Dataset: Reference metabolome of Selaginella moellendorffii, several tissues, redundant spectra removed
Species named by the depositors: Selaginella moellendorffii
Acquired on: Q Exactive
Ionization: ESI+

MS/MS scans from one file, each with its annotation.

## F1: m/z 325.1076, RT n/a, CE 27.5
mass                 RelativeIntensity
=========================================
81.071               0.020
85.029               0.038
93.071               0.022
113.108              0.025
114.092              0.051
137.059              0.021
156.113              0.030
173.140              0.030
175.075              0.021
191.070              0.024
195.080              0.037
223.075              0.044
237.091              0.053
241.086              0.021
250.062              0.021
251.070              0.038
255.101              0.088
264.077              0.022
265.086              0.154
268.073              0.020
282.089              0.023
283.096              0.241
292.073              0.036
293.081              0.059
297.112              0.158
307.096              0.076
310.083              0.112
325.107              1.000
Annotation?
Ion formula C19H17O5+; adduct and structure open.
Peaks:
  81.071: C6H9+
  85.029: C4H5O2+
  93.071: C7H9+
  137.059: C8H9O2+ (loss of C11H8O3)
  175.075: C11H11O2+ (loss of C8H6O3)
  191.070: C11H11O3+ (loss of C8H6O2)
  195.080: C14H11O+ (loss of C5H6O4)
  223.075: C15H11O2+ (loss of C4H6O3)
  237.091: C16H13O2+ (loss of C3H4O3)
  241.086: C15H13O3+ (loss of C4H4O2)
  251.070: C16H11O3+ (loss of C3H6O2)
  255.101: C16H15O3+ (loss of C3H2O2)
  265.086: C17H13O3+ (loss of C2H4O2)
  283.096: C17H15O4+ (loss of C2H2O)
  292.073: C18H12O4+•
  293.081: C18H13O4+ (loss of CH4O)
  297.112: C18H17O4+ (loss of CO)
  307.096: C19H15O4+ (loss of H2O)
  310.083: C18H14O5+•
  325.107: precursor

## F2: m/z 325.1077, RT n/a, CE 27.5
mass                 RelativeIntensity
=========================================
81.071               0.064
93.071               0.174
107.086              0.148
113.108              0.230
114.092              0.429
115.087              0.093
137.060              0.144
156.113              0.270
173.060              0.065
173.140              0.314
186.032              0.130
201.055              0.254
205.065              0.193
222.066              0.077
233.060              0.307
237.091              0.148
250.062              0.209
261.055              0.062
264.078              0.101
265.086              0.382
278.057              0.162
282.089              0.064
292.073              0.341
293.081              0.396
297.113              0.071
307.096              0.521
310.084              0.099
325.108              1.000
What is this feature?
Ion formula C19H17O5+; adduct and structure open.
Chance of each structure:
  COc1cc(-c2cc3cc(C=CC=O)cc(OC)c3o2)ccc1O as [M+H]+: 0.10
  Decarboxylated 8,5'-diferulic acid, COc1cc(C=Cc2cc(C=CC(=O)O)cc(OC)c2O)ccc1O as [M+H-H2O]+: 0.05
  none of these: 0.85
Peaks:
  81.071: C6H9+
  93.071: C7H9+
  107.086: C8H11+
  137.060: C8H9O2+ (loss of C11H8O3)
  173.060: C11H9O2+ (loss of C8H8O3)
  186.032: C11H6O3+•
  201.055: C12H9O3+ (loss of C7H8O2)
  205.065: C15H9O+ (loss of C4H8O4)
  233.060: C16H9O2+ (loss of C3H8O3)
  237.091: C16H13O2+ (loss of C3H4O3)
  250.062: C16H10O3+•
  261.055: C17H9O3+ (loss of C2H8O2)
  264.078: C17H12O3+•
  265.086: C17H13O3+ (loss of C2H4O2)
  278.057: C17H10O4+•
  282.089: C17H14O4+•
  292.073: C18H12O4+•
  293.081: C18H13O4+ (loss of CH4O)
  297.113: C18H17O4+ (loss of CO)
  307.096: C19H15O4+ (loss of H2O)
  310.084: C18H14O5+•
  325.108: precursor

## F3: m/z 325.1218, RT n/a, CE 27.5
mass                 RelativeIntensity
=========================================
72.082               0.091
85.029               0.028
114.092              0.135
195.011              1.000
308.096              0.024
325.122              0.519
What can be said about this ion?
Tentative composition C15H21N2O4S+.
Peaks:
  72.082: C4H10N+
  114.092: C6H12NO+
  195.011: C9H7O3S+ (loss of C6H14N2O)
  325.122: precursor

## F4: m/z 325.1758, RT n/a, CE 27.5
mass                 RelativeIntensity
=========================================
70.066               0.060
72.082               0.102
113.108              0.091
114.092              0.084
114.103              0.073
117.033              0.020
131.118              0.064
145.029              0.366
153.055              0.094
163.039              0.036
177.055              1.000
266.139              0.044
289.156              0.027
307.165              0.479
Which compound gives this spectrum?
Tentative composition C16H25N2O5+.
Peaks:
  70.066: C4H8N+
  72.082: C4H10N+
  113.108: C6H13N2+
  114.092: C6H12NO+
  131.118: C6H15N2O+ (loss of C10H10O4)
  145.029: C9H5O2+ (loss of C7H20N2O3)
  153.055: C8H9O3+ (loss of C8H16N2O2)
  177.055: C10H9O3+ (loss of C6H16N2O2)
  266.139: C14H20NO4+ (loss of C2H5NO)
  307.165: C16H23N2O4+ (loss of H2O)

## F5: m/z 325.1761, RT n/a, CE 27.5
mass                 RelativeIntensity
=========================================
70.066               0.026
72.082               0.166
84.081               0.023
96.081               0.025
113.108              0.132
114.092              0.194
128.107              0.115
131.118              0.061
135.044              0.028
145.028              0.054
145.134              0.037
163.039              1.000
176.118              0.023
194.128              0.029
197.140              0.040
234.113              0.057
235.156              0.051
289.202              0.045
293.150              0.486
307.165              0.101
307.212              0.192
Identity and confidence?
Ion C16H25N2O5+, likely [M+H]+ of C16H24N2O5; structure open.
Peaks:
  72.082: C4H10N+
  113.108: C6H13N2+
  114.092: C6H12NO+
  128.107: C7H14NO+ (loss of C9H11NO4)
  131.118: C6H15N2O+ (loss of C10H10O4)
  145.028: C9H5O2+ (loss of C7H20N2O3)
  163.039: C9H7O3+ (loss of C7H18N2O2)
  234.113: C13H16NO3+ (loss of C3H9NO2)
  293.150: C15H21N2O4+ (loss of CH4O)
  307.165: C16H23N2O4+ (loss of H2O)

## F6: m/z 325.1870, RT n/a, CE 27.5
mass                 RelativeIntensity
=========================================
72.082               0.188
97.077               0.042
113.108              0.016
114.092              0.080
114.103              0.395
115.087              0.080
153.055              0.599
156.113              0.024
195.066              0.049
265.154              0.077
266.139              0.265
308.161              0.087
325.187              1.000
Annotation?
Ion C15H25N4O4+, likely [M+H]+ of C15H24N4O4; structure open. Likely class: Phenols.
Peaks:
  72.082: C4H10N+
  97.077: C5H9N2+
  114.092: C6H12NO+
  114.103: C5H12N3+
  115.087: C5H11N2O+
  153.055: C8H9O3+ (loss of C7H16N4O)
  156.113: C7H14N3O+ (loss of C8H11NO3)
  195.066: C10H11O4+ (loss of C5H14N4)
  265.154: C14H21N2O3+ (loss of CH4N2O)
  266.139: C14H20NO4+ (loss of CH5N3)
  308.161: C15H22N3O4+ (loss of NH3)
  325.187: precursor

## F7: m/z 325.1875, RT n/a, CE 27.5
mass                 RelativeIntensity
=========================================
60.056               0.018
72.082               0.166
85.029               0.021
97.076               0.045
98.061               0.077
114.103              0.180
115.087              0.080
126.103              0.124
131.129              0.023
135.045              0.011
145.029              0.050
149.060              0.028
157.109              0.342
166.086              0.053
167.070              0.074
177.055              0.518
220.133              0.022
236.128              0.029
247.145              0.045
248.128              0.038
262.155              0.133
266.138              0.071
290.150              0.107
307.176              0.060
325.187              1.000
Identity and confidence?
Ion C15H25N4O4+, likely [M+H]+ of C15H24N4O4; structure open.
Chance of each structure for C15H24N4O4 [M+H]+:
  COc1cc(C(O)CC(=O)NCCCCNC(=N)N)ccc1O (in silico): 0.19
  none of these: 0.81
Peaks:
  72.082: C4H10N+
  85.029: C4H5O2+
  97.076: C5H9N2+
  98.061: C5H8NO+
  114.103: C5H12N3+
  115.087: C5H11N2O+
  126.103: C6H12N3+ (loss of C9H13NO4)
  131.129: C5H15N4+ (loss of C10H10O4)
  145.029: C9H5O2+ (loss of C6H20N4O2)
  149.060: C9H9O2+ (loss of C6H16N4O2)
  157.109: C6H13N4O+ (loss of C9H12O3)
  166.086: C9H12NO2+ (loss of C6H13N3O2)
  167.070: C9H11O3+ (loss of C6H14N4O)
  177.055: C10H9O3+ (loss of C5H16N4O)
  220.133: C13H18NO2+ (loss of C2H7N3O2)
  236.128: C13H18NO3+ (loss of C2H7N3O)
  247.145: C14H19N2O2+ (loss of CH6N2O2)
  248.128: C14H18NO3+ (loss of CH7N3O)
  262.155: C14H20N3O2+ (loss of CH5NO2)
  266.138: C14H20NO4+ (loss of CH5N3)
  290.150: C15H20N3O3+ (loss of H2O + NH3)
  307.176: C15H23N4O3+ (loss of H2O)
  325.187: precursor

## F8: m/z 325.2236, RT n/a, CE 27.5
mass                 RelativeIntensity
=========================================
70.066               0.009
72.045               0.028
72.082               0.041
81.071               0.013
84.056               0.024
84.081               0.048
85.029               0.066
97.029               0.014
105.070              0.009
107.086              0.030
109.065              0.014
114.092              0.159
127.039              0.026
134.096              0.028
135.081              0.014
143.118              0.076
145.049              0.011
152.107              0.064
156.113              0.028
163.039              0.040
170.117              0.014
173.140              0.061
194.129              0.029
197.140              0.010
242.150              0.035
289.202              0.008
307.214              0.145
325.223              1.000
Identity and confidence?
Ion C16H29N4O3+, likely [M+H]+ of C16H28N4O3; structure open.
Peaks:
  70.066: C4H8N+
  72.045: C3H6NO+
  72.082: C4H10N+
  81.071: C6H9+
  84.056: C3H6N3+
  84.081: C5H10N+
  85.029: C4H5O2+
  97.029: C5H5O2+
  105.070: C8H9+
  107.086: C8H11+
  109.065: C7H9O+
  114.092: C6H12NO+
  127.039: C6H7O3+ (loss of C10H22N4)
  134.096: C9H12N+ (loss of C7H17N3O3)
  135.081: C9H11O+ (loss of C7H18N4O2)
  143.118: C7H15N2O+ (loss of C9H14N2O2)
  152.107: C9H14NO+ (loss of C7H15N3O2)
  156.113: C7H14N3O+ (loss of C9H15NO2)
  163.039: C9H7O3+ (loss of C7H22N4)
  170.117: C9H16NO2+ (loss of C7H13N3O)
  173.140: C7H17N4O+ (loss of C9H12O2)
  194.129: C10H16N3O+ (loss of C6H13NO2)
  197.140: C9H17N4O+ (loss of C7H12O2)
  242.150: C11H20N3O3+ (loss of C5H9N)
  289.202: C16H25N4O+ (loss of 2 H2O)
  307.214: C16H27N4O2+ (loss of H2O)
  325.223: precursor

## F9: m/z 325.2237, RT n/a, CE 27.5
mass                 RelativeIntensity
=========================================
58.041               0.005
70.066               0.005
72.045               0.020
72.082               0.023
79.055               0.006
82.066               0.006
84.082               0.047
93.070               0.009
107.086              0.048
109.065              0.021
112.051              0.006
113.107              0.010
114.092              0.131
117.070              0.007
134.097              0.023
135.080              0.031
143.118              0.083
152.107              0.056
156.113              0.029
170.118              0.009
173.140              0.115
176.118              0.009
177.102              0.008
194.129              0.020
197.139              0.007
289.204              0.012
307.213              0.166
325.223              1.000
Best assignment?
Ion C16H29N4O3+, likely [M+H]+ of C16H28N4O3; structure open.
Peaks:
  72.045: C3H6NO+
  72.082: C4H10N+
  84.082: C5H10N+
  93.070: C7H9+
  107.086: C8H11+
  109.065: C7H9O+
  113.107: C6H13N2+
  114.092: C6H12NO+
  117.070: C9H9+
  134.097: C9H12N+ (loss of C7H17N3O3)
  135.080: C9H11O+ (loss of C7H18N4O2)
  143.118: C7H15N2O+ (loss of C9H14N2O2)
  152.107: C9H14NO+ (loss of C7H15N3O2)
  156.113: C7H14N3O+ (loss of C9H15NO2)
  170.118: C9H16NO2+ (loss of C7H13N3O)
  173.140: C7H17N4O+ (loss of C9H12O2)
  176.118: C10H14N3+ (loss of C6H15NO3)
  177.102: C10H13N2O+ (loss of C6H16N2O2)
  194.129: C10H16N3O+ (loss of C6H13NO2)
  197.139: C9H17N4O+ (loss of C7H12O2)
  289.204: C16H25N4O+ (loss of 2 H2O)
  307.213: C16H27N4O2+ (loss of H2O)
  325.223: precursor

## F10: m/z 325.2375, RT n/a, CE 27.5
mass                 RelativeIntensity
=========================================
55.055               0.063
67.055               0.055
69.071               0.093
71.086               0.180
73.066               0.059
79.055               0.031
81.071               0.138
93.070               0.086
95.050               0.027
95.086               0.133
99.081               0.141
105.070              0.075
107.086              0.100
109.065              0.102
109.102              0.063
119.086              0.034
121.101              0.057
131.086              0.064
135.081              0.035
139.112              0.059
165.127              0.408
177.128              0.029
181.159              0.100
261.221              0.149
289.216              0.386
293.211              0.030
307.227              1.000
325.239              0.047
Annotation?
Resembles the [M+H]+ spectrum of FA 18:2;O (m/z 297.2424); the precursor differs by +CO. 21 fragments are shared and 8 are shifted. Likely C19H32O4, observed as [M+H]+. The link is tentative.
Peaks:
  79.055: C6H7+
  81.071: C6H9+
  93.070: C7H9+
  95.086: C7H11+
  99.081: C6H11O+
  105.070: C8H9+
  107.086: C8H11+
  109.065: C7H9O+
  109.102: C8H13+
  119.086: C9H11+
  121.101: C9H13+
  131.086: C10H11+ (loss of C9H22O4)
  135.081: C9H11O+ (loss of C10H22O3)
  139.112: C9H15O+ (loss of C10H18O3)
  165.127: C11H17O+ (loss of C8H16O3)
  177.128: C12H17O+ (loss of C7H16O3)
  181.159: C12H21O+ (loss of C7H12O3)
  261.221: C18H29O+ (loss of CH2O2 + H2O)
  289.216: C19H29O2+ (loss of 2 H2O)
  307.227: C19H31O3+ (loss of H2O)
  325.239: precursor

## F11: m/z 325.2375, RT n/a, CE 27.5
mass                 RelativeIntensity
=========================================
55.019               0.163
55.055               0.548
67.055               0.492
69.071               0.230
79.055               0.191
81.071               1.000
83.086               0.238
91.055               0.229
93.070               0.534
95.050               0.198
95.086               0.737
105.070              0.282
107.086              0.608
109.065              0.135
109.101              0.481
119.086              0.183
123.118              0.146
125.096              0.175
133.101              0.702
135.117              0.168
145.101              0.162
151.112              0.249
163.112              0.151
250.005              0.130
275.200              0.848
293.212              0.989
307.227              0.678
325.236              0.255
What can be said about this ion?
Ion C19H33O4+, likely [M+H]+ of C19H32O4; structure open.
Peaks:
  55.019: C3H3O+
  55.055: C4H7+
  67.055: C5H7+
  69.071: C5H9+
  79.055: C6H7+
  81.071: C6H9+
  83.086: C6H11+
  91.055: C7H7+
  93.070: C7H9+
  95.050: C6H7O+
  95.086: C7H11+
  105.070: C8H9+
  107.086: C8H11+
  109.065: C7H9O+
  109.101: C8H13+
  119.086: C9H11+
  123.118: C9H15+
  125.096: C8H13O+
  133.101: C10H13+ (loss of C9H20O4)
  135.117: C10H15+ (loss of C9H18O4)
  145.101: C11H13+ (loss of C8H20O4)
  151.112: C10H15O+ (loss of C9H18O3)
  163.112: C11H15O+ (loss of C8H18O3)
  275.200: C18H27O2+ (loss of CH6O2)
  293.212: C18H29O3+ (loss of CH4O)
  307.227: C19H31O3+ (loss of H2O)
  325.236: precursor

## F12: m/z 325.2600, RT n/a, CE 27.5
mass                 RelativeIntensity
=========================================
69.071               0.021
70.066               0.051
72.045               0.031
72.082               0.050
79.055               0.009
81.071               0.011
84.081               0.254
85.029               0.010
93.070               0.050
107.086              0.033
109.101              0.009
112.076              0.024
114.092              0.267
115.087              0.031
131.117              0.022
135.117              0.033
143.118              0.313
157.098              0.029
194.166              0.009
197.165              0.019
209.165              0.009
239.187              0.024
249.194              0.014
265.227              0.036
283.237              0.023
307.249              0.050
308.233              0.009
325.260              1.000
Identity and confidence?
Tentative composition C17H33N4O2+.
Peaks:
  69.071: C5H9+
  70.066: C4H8N+
  72.045: C3H6NO+
  72.082: C4H10N+
  84.081: C5H10N+
  93.070: C7H9+
  107.086: C8H11+
  112.076: C6H10NO+
  114.092: C6H12NO+
  115.087: C5H11N2O+
  131.117: C6H15N2O+ (loss of C11H18N2O)
  135.117: C10H15+ (loss of C7H18N4O2)
  143.118: C7H15N2O+ (loss of C10H18N2O)
  157.098: C7H13N2O2+ (loss of C10H20N2)
  197.165: C11H21N2O+ (loss of C6H12N2O)
  239.187: C12H23N4O+ (loss of C5H10O)
  307.249: C17H31N4O+ (loss of H2O)
  325.260: precursor

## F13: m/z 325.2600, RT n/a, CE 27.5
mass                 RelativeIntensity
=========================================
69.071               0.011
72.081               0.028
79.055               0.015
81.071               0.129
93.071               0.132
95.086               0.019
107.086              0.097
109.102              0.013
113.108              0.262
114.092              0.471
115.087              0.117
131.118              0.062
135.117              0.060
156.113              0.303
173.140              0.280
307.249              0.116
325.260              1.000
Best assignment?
Ion C17H33N4O2+, likely [M+H]+ of C17H32N4O2; structure open.
Peaks:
  72.081: C4H10N+
  81.071: C6H9+
  93.071: C7H9+
  95.086: C7H11+
  107.086: C8H11+
  113.108: C6H13N2+
  114.092: C6H12NO+
  115.087: C5H11N2O+
  131.118: C6H15N2O+ (loss of C11H18N2O)
  135.117: C10H15+ (loss of C7H18N4O2)
  156.113: C7H14N3O+ (loss of C10H19NO)
  173.140: C7H17N4O+ (loss of C10H16O)
  307.249: C17H31N4O+ (loss of H2O)
  325.260: precursor

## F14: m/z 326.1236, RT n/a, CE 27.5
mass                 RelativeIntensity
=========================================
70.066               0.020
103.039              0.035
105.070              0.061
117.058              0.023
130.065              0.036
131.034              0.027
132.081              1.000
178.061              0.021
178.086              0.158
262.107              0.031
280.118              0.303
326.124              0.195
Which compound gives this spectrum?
Ion C15H20NO7+, likely [M+H]+ of C15H19NO7; structure open. Likely class: Carboxylic acids and derivatives.
Peaks:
  105.070: C8H9+
  132.081: C9H10N+ (loss of C6H10O7)
  178.086: C10H12NO2+ (loss of C5H8O5)
  280.118: C14H18NO5+ (loss of CH2O2)
  326.124: precursor

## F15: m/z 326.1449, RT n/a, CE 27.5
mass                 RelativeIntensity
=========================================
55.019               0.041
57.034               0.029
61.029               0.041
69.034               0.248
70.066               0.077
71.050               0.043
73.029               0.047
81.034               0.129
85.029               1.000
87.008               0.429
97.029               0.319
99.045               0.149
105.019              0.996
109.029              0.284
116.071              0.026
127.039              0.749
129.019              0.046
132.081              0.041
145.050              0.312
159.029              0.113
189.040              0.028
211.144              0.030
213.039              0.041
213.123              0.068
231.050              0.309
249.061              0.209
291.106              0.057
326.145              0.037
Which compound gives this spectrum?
Ion C12H24NO9+, likely [M+NH4]+ of C12H20O9; structure open. Likely class: Organooxygen compounds.
Chance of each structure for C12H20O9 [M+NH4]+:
  CC(C)OC1OC(COC(=O)CC(=O)O)C(O)C(O)C1O (in silico): 0.15
  CCCOC1OC(COC(=O)CC(=O)O)C(O)C(O)C1O (in silico): 0.07
  none of these: 0.78
Peaks:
  55.019: C3H3O+
  61.029: C2H5O2+
  69.034: C4H5O+
  71.050: C4H7O+
  73.029: C3H5O2+
  81.034: C5H5O+
  85.029: C4H5O2+
  87.008: C3H3O3+
  97.029: C5H5O2+
  99.045: C5H7O2+
  105.019: C3H5O4+
  109.029: C6H5O2+
  127.039: C6H7O3+ (loss of C6H17NO6)
  129.019: C5H5O4+ (loss of C7H19NO5)
  145.050: C6H9O4+ (loss of C6H15NO5)
  159.029: C6H7O5+ (loss of C6H17NO4)
  213.039: C9H9O6+ (loss of C3H15NO3)
  231.050: C9H11O7+ (loss of C3H13NO2)
  249.061: C9H13O8+ (loss of C3H11NO)
  326.145: precursor

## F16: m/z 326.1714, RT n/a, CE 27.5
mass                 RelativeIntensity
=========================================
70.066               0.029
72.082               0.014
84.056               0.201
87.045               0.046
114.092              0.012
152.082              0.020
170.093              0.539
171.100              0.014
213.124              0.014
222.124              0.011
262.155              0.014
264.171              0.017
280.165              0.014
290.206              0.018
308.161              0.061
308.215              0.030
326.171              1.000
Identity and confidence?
Ion C15H24N3O5+, likely [M+H]+ of C15H23N3O5; structure open.
Peaks:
  70.066: C4H8N+
  84.056: C3H6N3+
  87.045: C4H7O2+
  170.093: C7H12N3O2+ (loss of C8H12O3)
  308.161: C15H22N3O4+ (loss of H2O)
  326.171: precursor

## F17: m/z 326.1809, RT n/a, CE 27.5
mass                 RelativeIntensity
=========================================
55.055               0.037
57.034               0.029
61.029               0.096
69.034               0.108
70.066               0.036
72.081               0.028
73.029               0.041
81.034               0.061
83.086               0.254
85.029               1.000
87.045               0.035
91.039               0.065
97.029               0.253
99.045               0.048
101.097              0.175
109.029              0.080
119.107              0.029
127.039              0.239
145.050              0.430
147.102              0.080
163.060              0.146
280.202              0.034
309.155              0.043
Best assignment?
Ion C13H28NO8+, likely [M+NH4]+ of C13H24O8; structure open. Likely class: Fatty Acyls.
Peaks:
  61.029: C2H5O2+
  69.034: C4H5O+
  73.029: C3H5O2+
  81.034: C5H5O+
  83.086: C6H11+
  85.029: C4H5O2+
  91.039: C3H7O3+
  97.029: C5H5O2+
  99.045: C5H7O2+
  101.097: C6H13O+
  109.029: C6H5O2+
  127.039: C6H7O3+ (loss of C7H21NO5)
  145.050: C6H9O4+ (loss of C7H19NO4)
  147.102: C7H15O3+ (loss of C6H13NO5)
  163.060: C6H11O5+ (loss of C7H17NO3)
  309.155: C13H25O8+ (loss of NH3)

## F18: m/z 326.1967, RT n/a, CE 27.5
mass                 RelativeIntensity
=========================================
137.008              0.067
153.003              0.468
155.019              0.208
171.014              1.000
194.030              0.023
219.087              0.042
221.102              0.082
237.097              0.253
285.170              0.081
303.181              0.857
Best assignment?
No confident match or formula.

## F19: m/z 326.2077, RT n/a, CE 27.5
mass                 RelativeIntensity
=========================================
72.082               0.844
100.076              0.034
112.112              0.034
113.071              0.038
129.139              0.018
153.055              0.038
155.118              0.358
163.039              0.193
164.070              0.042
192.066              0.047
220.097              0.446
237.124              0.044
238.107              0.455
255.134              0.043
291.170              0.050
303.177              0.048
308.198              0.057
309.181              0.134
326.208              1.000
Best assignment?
Ion C16H28N3O4+, likely [M+H]+ of C16H27N3O4; structure open.
Chance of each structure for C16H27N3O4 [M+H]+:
  NCCCCNCCCNC(=O)C(O)Cc1ccc(O)c(O)c1 (in silico): 0.19
  none of these: 0.81
Peaks:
  72.082: C4H10N+
  100.076: C5H10NO+
  112.112: C7H14N+
  113.071: C5H9N2O+
  153.055: C8H9O3+ (loss of C8H19N3O)
  155.118: C8H15N2O+ (loss of C8H13NO3)
  163.039: C9H7O3+ (loss of C7H21N3O)
  164.070: C9H10NO2+ (loss of C7H18N2O2)
  237.124: C12H17N2O3+ (loss of C4H11NO)
  238.107: C12H16NO4+ (loss of C4H12N2)
  255.134: C12H19N2O4+ (loss of C4H9N)
  308.198: C16H26N3O3+ (loss of H2O)
  309.181: C16H25N2O4+ (loss of NH3)
  326.208: precursor

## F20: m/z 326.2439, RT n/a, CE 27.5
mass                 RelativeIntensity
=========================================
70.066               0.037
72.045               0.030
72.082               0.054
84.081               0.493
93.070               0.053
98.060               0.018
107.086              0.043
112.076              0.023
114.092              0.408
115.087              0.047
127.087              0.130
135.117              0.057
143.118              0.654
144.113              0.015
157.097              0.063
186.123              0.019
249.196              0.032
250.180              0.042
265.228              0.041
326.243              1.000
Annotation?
Ion formula C17H32N3O3+; adduct and structure open.
Peaks:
  70.066: C4H8N+
  72.045: C3H6NO+
  72.082: C4H10N+
  84.081: C5H10N+
  93.070: C7H9+
  107.086: C8H11+
  114.092: C6H12NO+
  115.087: C5H11N2O+
  127.087: C6H11N2O+ (loss of C11H21NO2)
  135.117: C10H15+ (loss of C7H17N3O3)
  143.118: C7H15N2O+ (loss of C10H17NO2)
  157.097: C7H13N2O2+ (loss of C10H19NO)
  249.196: C15H25N2O+ (loss of C2H7NO2)
  250.180: C15H24NO2+ (loss of C2H8N2O)
  265.228: C16H29N2O+ (loss of CH3NO2)
  326.243: precursor

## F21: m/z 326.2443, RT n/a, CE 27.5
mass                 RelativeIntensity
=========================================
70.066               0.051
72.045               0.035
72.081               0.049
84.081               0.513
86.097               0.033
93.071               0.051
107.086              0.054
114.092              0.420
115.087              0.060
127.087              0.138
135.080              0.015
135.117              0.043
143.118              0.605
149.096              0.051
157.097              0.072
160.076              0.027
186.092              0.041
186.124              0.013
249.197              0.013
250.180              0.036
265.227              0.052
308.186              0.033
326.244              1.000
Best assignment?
Ion formula C17H32N3O3+; adduct and structure open.
Peaks:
  70.066: C4H8N+
  72.045: C3H6NO+
  72.081: C4H10N+
  84.081: C5H10N+
  86.097: C5H12N+
  93.071: C7H9+
  107.086: C8H11+
  114.092: C6H12NO+
  115.087: C5H11N2O+
  127.087: C6H11N2O+ (loss of C11H21NO2)
  135.117: C10H15+ (loss of C7H17N3O3)
  143.118: C7H15N2O+ (loss of C10H17NO2)
  149.096: C10H13O+ (loss of C7H19N3O2)
  157.097: C7H13N2O2+ (loss of C10H19NO)
  160.076: C10H10NO+ (loss of C7H22N2O2)
  265.227: C16H29N2O+ (loss of CH3NO2)
  326.244: precursor

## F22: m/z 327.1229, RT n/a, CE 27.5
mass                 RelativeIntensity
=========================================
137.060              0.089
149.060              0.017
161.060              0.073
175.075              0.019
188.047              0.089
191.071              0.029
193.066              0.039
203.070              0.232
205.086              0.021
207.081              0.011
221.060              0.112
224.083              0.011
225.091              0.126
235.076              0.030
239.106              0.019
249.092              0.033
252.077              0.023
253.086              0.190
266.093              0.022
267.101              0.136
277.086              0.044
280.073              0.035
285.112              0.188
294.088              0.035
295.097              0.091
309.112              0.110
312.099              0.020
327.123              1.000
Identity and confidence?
Ion formula C19H19O5+; adduct and structure open.
Peaks:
  137.060: C8H9O2+ (loss of C11H10O3)
  149.060: C9H9O2+ (loss of C10H10O3)
  161.060: C10H9O2+ (loss of C9H10O3)
  175.075: C11H11O2+ (loss of C8H8O3)
  188.047: C11H8O3+•
  191.071: C11H11O3+ (loss of C8H8O2)
  193.066: C14H9O+ (loss of C5H10O4)
  203.070: C12H11O3+ (loss of C7H8O2)
  205.086: C12H13O3+ (loss of C7H6O2)
  207.081: C15H11O+ (loss of C4H8O4)
  221.060: C15H9O2+ (loss of C4H10O3)
  225.091: C15H13O2+ (loss of C4H6O3)
  235.076: C16H11O2+ (loss of C3H8O3)
  249.092: C17H13O2+ (loss of C2H6O3)
  253.086: C16H13O3+ (loss of C3H6O2)
  267.101: C17H15O3+ (loss of C2H4O2)
  277.086: C18H13O3+ (loss of CH6O2)
  280.073: C17H12O4+•
  285.112: C17H17O4+ (loss of C2H2O)
  295.097: C18H15O4+ (loss of CH4O)
  309.112: C19H17O4+ (loss of H2O)
  327.123: precursor
